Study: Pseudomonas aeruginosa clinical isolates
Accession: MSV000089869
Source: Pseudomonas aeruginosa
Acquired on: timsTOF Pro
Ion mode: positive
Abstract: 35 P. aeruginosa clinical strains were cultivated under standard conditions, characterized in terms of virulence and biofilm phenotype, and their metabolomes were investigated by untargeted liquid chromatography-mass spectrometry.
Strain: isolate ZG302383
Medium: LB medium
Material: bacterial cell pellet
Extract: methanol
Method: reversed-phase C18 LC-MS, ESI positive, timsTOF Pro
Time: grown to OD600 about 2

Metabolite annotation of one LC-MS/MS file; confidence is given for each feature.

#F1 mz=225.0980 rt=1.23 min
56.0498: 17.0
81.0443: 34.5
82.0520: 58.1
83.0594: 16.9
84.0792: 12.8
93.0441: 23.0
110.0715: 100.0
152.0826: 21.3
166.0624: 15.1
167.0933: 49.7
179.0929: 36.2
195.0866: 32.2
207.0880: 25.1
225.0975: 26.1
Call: Composition C9H13N4O3+; not identified further. Class: Carboxylic acids and derivatives.
Assigned peaks: 225.0975: C9H13N4O3+ precursor; 207.0880: C9H11N4O2+ (loss of H2O); 179.0929: C8H11N4O+ (loss of CH2O2); 167.0933: C7H11N4O+ (loss of C2H2O2); 152.0826: C7H10N3O+ (loss of C2H3NO2); 110.0715: C5H8N3+; 93.0441: C5H5N2+; 81.0443: C4H5N2+; 56.0498: C3H6N+

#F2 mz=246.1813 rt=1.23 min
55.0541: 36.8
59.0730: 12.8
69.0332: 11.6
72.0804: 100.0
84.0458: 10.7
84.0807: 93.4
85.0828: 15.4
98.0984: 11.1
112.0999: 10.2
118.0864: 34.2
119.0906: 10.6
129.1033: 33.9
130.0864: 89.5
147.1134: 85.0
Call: Level 3: related to the [M+H]+ ion of isoleucyl-lysine, CCC(C)C(N)C(=O)NC(CCCCN)C(=O)O, with -CH2 (-14.0157 Da). That gives C11H23N3O3 ([M+H]+). The link is tentative.
Assigned peaks: 147.1134: C6H15N2O2+ (loss of C5H9NO); 130.0864: C6H12NO2+; 129.1033: C6H13N2O+; 118.0864: C5H12NO2+; 84.0807: C5H10N+; 72.0804: C4H10N+; 55.0541: C4H7+

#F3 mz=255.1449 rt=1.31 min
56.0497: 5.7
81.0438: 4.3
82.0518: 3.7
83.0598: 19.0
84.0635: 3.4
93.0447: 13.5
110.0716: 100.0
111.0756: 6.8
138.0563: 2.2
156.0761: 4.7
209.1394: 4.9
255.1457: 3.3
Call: Level 3: C11H18N4O3 | [M+H]+ | histidyl-dl-valine or isomer | CC(C)C(NC(=O)C(N)Cc1c[nH]cn1)C(=O)O. (Organic acids and derivatives / Carboxylic acids and derivatives).
Assigned peaks: 255.1457: C11H19N4O3+ precursor; 209.1394: C10H17N4O+ (loss of CH2O2); 156.0761: C6H10N3O2+ (loss of C5H9NO); 110.0716: C5H8N3+; 93.0447: C5H5N2+; 83.0598: C4H7N2+

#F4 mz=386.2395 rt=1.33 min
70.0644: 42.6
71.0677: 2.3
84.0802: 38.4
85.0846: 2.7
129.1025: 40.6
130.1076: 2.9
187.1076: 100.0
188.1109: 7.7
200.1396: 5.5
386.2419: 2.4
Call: Likely formula C17H31N5O5 ([M+H]+, ion C17H32N5O5+). Class: Polypeptides.
Assigned peaks: 386.2419: C17H32N5O5+ precursor; 200.1396: C9H18N3O2+; 187.1076: C8H15N2O3+; 129.1025: C6H13N2O+; 84.0802: C5H10N+; 70.0644: C4H8N+
Possible structures for C17H31N5O5 [M+H]+ (probability): CC(NC(=O)C1CCCN1C(=O)C(C)NC(=O)C(N)CCCCN)C(=O)O (in silico) (14%); CC(N)C(=O)NC(CCCCN)C(=O)N1CCCC1C(=O)NC(C)C(=O)O (in silico) (3%); not listed (83%)

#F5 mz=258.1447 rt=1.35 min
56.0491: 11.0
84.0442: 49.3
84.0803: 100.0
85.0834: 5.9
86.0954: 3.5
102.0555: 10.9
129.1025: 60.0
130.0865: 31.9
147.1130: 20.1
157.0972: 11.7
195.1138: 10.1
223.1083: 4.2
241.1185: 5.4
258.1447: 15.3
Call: Composition C11H20N3O4+; not identified further. Class: Carboxylic acids and derivatives.
Assigned peaks: 258.1447: C11H20N3O4+ precursor; 241.1185: C11H17N2O4+ (loss of NH3); 223.1083: C11H15N2O3+ (loss of H2O + NH3); 195.1138: C10H15N2O2+ (loss of CH5NO2); 157.0972: C7H13N2O2+; 147.1130: C6H15N2O2+; 130.0865: C6H12NO2+; 129.1025: C6H13N2O+; 102.0555: C4H8NO2+; 84.0803: C5H10N+; 84.0442: C4H6NO+; 56.0491: C3H6N+

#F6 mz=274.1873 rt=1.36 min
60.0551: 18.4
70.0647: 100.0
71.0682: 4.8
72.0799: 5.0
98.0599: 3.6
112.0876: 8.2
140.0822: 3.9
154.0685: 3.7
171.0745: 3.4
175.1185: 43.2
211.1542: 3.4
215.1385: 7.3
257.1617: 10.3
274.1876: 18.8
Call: Likely formula C11H23N5O3 ([M+H]+, ion C11H24N5O3+). Class: Carboxylic acids and derivatives.
Assigned peaks: 274.1876: C11H24N5O3+ precursor; 257.1617: C11H21N4O3+ (loss of NH3); 215.1385: C10H19N2O3+ (loss of CH5N3); 175.1185: C6H15N4O2+ (loss of C5H9NO); 112.0876: C5H10N3+; 72.0799: C4H10N+; 70.0647: C4H8N+
Possible structures for C11H23N5O3 [M+H]+ (probability): Arg-Val, CC(C)C(NC(=O)C(N)CCCNC(=N)N)C(=O)O (20%); not listed (80%)

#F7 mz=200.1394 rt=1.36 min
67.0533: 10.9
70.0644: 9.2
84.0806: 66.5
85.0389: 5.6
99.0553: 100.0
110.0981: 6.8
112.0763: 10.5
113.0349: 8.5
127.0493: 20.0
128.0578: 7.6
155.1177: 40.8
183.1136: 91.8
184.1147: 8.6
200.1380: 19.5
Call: Composition C9H18N3O2+; not identified further. Class: Carboxylic acids and derivatives.
Assigned peaks: 200.1380: C9H18N3O2+ precursor; 183.1136: C9H15N2O2+ (loss of NH3); 155.1177: C8H15N2O+ (loss of CH3NO); 113.0349: C4H5N2O2+ (loss of C5H13N); 112.0763: C6H10NO+ (loss of C3H8N2O); 99.0553: C4H7N2O+; 85.0389: C3H5N2O+; 84.0806: C5H10N+; 70.0644: C4H8N+
Possible structures for C9H17N3O2 [M+H]+ (probability): 3-(4-aminobutyl)-6-methylpiperazine-2,5-dione, CC1NC(=O)C(CCCCN)NC1=O (27%); not listed (73%)

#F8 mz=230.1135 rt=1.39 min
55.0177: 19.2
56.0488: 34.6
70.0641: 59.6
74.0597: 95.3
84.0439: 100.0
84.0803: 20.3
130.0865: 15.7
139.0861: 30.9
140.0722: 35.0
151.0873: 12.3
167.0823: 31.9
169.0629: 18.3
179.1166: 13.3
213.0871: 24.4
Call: Composition C9H16N3O4+; not identified further.
Assigned peaks: 213.0871: C9H13N2O4+ (loss of NH3); 167.0823: C8H11N2O2+ (loss of CH5NO2); 151.0873: C8H11N2O+ (loss of CH5NO3); 139.0861: C7H11N2O+ (loss of C2H5NO3); 130.0865: C6H12NO2+; 84.0803: C5H10N+; 84.0439: C4H6NO+; 74.0597: C3H8NO+; 56.0488: C3H6N+; 55.0177: C3H3O+

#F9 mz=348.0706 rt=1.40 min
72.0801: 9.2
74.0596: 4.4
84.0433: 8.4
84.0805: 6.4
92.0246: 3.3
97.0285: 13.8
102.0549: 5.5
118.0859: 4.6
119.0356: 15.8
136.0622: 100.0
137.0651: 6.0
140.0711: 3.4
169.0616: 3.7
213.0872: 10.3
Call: [M+H]+ of C10H14N5O7P: adenosine 5'-monophosphate, Nc1ncnc2c1ncn2C1OC(COP(=O)(O)O)C(O)C1O, or an isomer much like it.
Assigned peaks: 213.0872: C9H13N2O4+; 136.0622: C5H6N5+; 119.0356: C5H3N4+; 118.0859: C5H12NO2+; 102.0549: C4H8NO2+; 97.0285: C5H5O2+; 84.0805: C5H10N+; 74.0596: C3H8NO+; 72.0801: C4H10N+
Possible structures for C10H14N5O7P [M+H]+ (probability): adenosine 5'-monophosphate, Nc1ncnc2c1ncn2C1OC(COP(=O)(O)O)C(O)C1O (40%); 2'-Adenylic acid, Nc1ncnc2c1ncn2C1OC(CO)C(O)C1OP(=O)(O)O (11%); Alpha-adenosine monophosphate, Nc1ncnc2ncn(C3OC(COP(=O)(O)O)C(O)C3O)c12 (4%); 3'-AMP, Nc1ncnc2c1ncn2C1OC(CO)C(OP(=O)(O)O)C1O (4%); not listed (41%)

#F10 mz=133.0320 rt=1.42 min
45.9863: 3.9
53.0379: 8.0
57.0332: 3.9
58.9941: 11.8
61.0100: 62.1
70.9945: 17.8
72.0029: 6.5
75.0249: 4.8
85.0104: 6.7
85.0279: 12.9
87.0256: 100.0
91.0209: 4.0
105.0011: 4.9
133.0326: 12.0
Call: Likely formula C5H8O2S ([M+H]+, ion C5H9O2S+).
Assigned peaks: 133.0326: C5H9O2S+ precursor; 105.0011: C3H5O2S+ (loss of C2H4); 87.0256: C4H7S+ (loss of CH2O2); 85.0279: C4H5O2+ (loss of CH4S); 85.0104: C4H5S+ (loss of CH4O2); 70.9945: C3H3S+ (loss of C2H6O2); 61.0100: C2H5S+ (loss of C3H4O2); 58.9941: C2H3S+ (loss of C3H6O2); 53.0379: C4H5+ (loss of CH4O2S)
Possible structures for C5H8O2S [M+H]+ (probability): 3-methylsulfanyloxolan-2-one, CSC1CCOC1=O (42%); not listed (58%)

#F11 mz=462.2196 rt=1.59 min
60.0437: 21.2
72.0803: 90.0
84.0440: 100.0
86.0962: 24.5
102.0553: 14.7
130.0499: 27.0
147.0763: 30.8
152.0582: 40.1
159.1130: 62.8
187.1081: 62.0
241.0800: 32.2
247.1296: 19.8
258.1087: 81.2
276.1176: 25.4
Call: Likely formula C18H31N5O9 ([M+H]+, ion C18H32N5O9+).
Assigned peaks: 258.1087: C10H16N3O5+; 247.1296: C10H19N2O5+; 187.1081: C8H15N2O3+; 159.1130: C7H15N2O2+; 152.0582: C7H8N2O2+•; 147.0763: C5H11N2O3+; 130.0499: C5H8NO3+; 102.0553: C4H8NO2+; 86.0962: C5H12N+; 84.0440: C4H6NO+; 72.0803: C4H10N+; 60.0437: C2H6NO+
Possible structures for C18H31N5O9 [M+H]+ (probability): CC(C)C(NC(=O)C(N)CO)C(=O)NC(CCC(=O)O)C(=O)NC(CCC(N)=O)C(=O)O (in silico) (13%); not listed (87%)

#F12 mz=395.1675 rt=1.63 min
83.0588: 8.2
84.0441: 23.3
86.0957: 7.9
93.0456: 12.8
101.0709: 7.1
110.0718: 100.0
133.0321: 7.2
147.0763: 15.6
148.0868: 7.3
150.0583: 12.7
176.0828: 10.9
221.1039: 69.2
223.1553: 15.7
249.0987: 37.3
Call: Likely formula C16H22N6O6 ([M+H]+, ion C16H23N6O6+).
Assigned peaks: 249.0987: C11H13N4O3+; 221.1039: C10H13N4O2+; 176.0828: C9H10N3O+; 148.0868: C8H10N3+; 147.0763: C5H11N2O3+; 110.0718: C5H8N3+; 101.0709: C4H9N2O+; 93.0456: C5H5N2+; 86.0957: C5H12N+; 84.0441: C4H6NO+
Possible structures (probability): NC(=O)CCC(NC(=O)C(Cc1cnc[nH]1)NC(=O)C1CCC(=O)N1)C(=O)O as [M+H]+ (in silico) (15%); NC(=O)CCC(NC(=O)C(Cc1cnc[nH]1)NC(=O)C(N)CCC(=O)O)C(=O)O as [M+H-H2O]+ (5%); not listed (80%)
